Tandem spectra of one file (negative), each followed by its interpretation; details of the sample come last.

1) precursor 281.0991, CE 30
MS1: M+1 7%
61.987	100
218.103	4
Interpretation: Ion formula C9H17N2O8-; adduct and structure open. (p = 0.96). Observed at 199 s.

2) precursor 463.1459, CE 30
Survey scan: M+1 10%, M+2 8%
59.012	100	C2H3O2-
61.987	73
71.012	52	C3H3O2-
89.023	83	C3H5O3-
101.023	39	C4H5O3-
113.023	20	C5H5O3-
119.034	22	C4H7O4-
153.055	47	C8H9O3-
179.056	18
195.237	10
Interpretation: Ion formula C19H27O13-; adduct and structure open. (p = 0.99). Observed at 121 s.

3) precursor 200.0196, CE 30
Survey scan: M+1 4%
71.013	28	C3H3O2-
72.992	34	C2HO3-
83.013	17	C4H3O2-
84.008	16	C3H2NO2-
99.008	54	C4H3O3-
111.008	16	C5H3O3-
112.987	100	C4HO4-
115.003	11	C4H3O4-
117.018	17	C4H5O4-
142.997	14	C5H3O5-
Interpretation: C7H6NO6- fits the precursor and fragments; [M-H]- of C7H7NO6. Structure not assigned. Observed at 119 s.

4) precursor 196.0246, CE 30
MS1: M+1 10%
108.044	100	C6H6NO-
152.034	76	C7H6NO3-
160.841	100
196.025	18	C8H6NO5- precursor
Interpretation: Likely formula C8H7NO5 ([M-H]-, ion C8H6NO5-). (p = 0.99). Observed at 105 s.
Ranked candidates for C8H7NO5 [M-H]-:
  Ichiba acid, Cc1ncc(C(=O)O)c(C(=O)O)c1O 0.38
  2-amino-5-hydroxybenzene-1,3-dicarboxylic acid, Nc1c(C(=O)O)cc(O)cc1C(=O)O 0.13
  5-amino-2-hydroxybenzene-1,3-dicarboxylic acid, Nc1cc(C(=O)O)c(O)c(C(=O)O)c1 0.05
  2-amino-5-hydroxyterephthalic acid, Nc1cc(C(=O)O)c(O)cc1C(=O)O 0.03
  not listed 0.41

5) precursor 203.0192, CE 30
57.033	7
59.013	25	C2H3O2-
71.013	25	C3H3O2-
85.028	71	C4H5O2-
87.008	49	C3H3O3-
115.003	100	C4H3O4-
129.018	12	C5H5O4-
157.013	71	C6H5O5-
175.024	51
203.019	20	C7H7O7- precursor
Interpretation: Level 3: related to the [M-H]- ion of Ascorbic acid, O=C1OC(C(O)CO)C(O)=C1O, with +CO (+27.9949 Da). Formula C7H8O7, [M-H]-. The scaffold is a hypothesis. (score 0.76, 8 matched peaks). Observed at 193 s.

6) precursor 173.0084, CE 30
59.013	48	C2H3O2-
71.012	49	C3H3O2-
89.023	13	C3H5O3-
99.008	27	C4H3O3-
112.987	100	C4HO4-
117.018	60	C4H5O4-
142.998	21	C5H3O5-
160.022	5
Interpretation: Ion formula C6H5O6-; adduct and structure open. (p = 0.92). Observed at 158 s.

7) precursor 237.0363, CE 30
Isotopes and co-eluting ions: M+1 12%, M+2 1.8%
61.987	100
84.008	9	C3H2NO2-
87.007	43	C3H3O3-
115.919	7
Interpretation: Ion formula C6H9N2O8-; adduct and structure open. Likely class: Organooxygen compounds. (p = 0.96). Observed at 134 s.

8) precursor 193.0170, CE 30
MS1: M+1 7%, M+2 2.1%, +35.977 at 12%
72.974	11	C2HOS-
74.990	41	C2H3OS-
90.985	100	C2H3O2S-
99.007	12	C4H3O3-
102.985	44	C3H3O2S-
114.985	23	C4H3O2S-
Interpretation: Tentative composition C6H9O5S-. (p = 0.85). Observed at 110 s.

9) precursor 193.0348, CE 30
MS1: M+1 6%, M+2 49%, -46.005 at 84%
55.018	24	C3H3O-
72.974	6
74.990	35
75.007	16	C2H3O3-
90.985	63
99.008	15	C4H3O3-
102.985	37
114.985	52
129.018	100	C5H5O4-
147.029	36	C5H7O5-
Interpretation: Ion formula C6H9O7-; adduct and structure open. (p = 0.96). Observed at 114 s.

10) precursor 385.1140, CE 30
59.012	4	C2H3O2-
164.047	4
190.026	26	C10H6O4-•
205.050	100	C11H9O4-
223.061	14
247.061	5
385.114	6	C17H21O10- precursor
Interpretation: Likely formula C17H22O10 ([M-H]-, ion C17H21O10-). Likely class: Cinnamic acids and derivatives. (p = 1.00). Observed at 178 s.
Ranked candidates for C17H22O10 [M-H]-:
  Sinapoylhexoside, COc1cc(C=CC(=O)OC2OC(CO)C(O)C(O)C2O)cc(OC)c1O 0.22
  COc1cc(C=CC(=O)OC2C(O)OC(CO)C(O)C2O)cc(OC)c1O (in silico) 0.12
  COc1cc(C=CC(=O)OC2C(O)C(O)OC(CO)C2O)cc(OC)c1O 0.04
  COc1cc(C=CC(=O)OCC2OC(O)C(O)C(O)C2O)cc(OC)c1O 0.03
  not listed 0.59

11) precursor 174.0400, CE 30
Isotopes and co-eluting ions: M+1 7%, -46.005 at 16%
84.008	8	C3H2NO2-
87.008	100	C3H3O3-
99.008	8	C4H3O3-
126.019	8	C5H4NO3-
Interpretation: Tentative composition C6H8NO5-. (p = 0.67). Observed at 136 s.

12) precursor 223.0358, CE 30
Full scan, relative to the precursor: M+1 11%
80.013	22	C4H2NO-
108.008	7
136.003	100
208.037	5
223.037	30
Interpretation: Tentative composition C9H7N2O5-. (p = 0.55). Observed at 108 s.

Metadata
Source: Arabidopsis thaliana
MS platform: Thermo Q Exactive HF hybrid Orbitrap
Sample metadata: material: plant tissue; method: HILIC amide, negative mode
Data set: Arabidopsis Nit1 knockout metabolomics
